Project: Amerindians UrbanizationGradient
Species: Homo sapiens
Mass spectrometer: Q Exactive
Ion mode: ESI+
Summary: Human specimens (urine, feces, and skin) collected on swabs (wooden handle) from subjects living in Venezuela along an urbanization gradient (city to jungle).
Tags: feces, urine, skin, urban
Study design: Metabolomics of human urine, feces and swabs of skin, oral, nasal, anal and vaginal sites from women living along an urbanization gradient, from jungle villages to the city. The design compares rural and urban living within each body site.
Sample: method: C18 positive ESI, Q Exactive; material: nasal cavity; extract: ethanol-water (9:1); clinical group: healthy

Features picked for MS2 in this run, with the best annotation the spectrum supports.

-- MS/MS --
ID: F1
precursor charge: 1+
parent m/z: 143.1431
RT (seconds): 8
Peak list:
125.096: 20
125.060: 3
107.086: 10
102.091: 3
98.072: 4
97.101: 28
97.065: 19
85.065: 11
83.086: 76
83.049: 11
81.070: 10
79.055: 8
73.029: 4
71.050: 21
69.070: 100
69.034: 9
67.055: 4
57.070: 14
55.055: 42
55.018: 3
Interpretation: Ion C9H19O+, likely [M+H]+ of C9H18O; structure open. Estimated probability 0.97.
Peak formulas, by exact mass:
- m/z 55.055 C4H7+
- m/z 57.070 C4H9+
- m/z 69.070 C5H9+
- m/z 71.050 C4H7O+
- m/z 81.070 C6H9+
- m/z 83.086 C6H11+
- m/z 85.065 C5H9O+
- m/z 97.101 C7H13+

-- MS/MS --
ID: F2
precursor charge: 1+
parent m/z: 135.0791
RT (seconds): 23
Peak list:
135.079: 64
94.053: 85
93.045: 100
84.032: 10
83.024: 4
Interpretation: No confident match or formula.

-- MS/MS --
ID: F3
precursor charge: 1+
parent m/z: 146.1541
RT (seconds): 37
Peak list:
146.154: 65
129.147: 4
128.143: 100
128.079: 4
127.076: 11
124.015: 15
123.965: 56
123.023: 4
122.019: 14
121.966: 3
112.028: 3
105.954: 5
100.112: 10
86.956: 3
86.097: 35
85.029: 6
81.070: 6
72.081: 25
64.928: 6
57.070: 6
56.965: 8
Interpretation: Ion C8H20NO+, likely [M+H]+ of C8H19NO; structure open. Estimated probability 0.90.
Peak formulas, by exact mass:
- m/z 57.070 C4H9+
- m/z 72.081 C4H10N+
- m/z 86.097 C5H12N+
- m/z 100.112 C6H14N+
- m/z 128.143 C8H18N+
- m/z 146.154 precursor
Possible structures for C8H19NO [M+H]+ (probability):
- heptaminol, CC(N)CCCC(C)(C)O 0.07
- 4-(butylamino)butan-1-ol, CCCCNCCCCO 0.05
- not listed 0.88
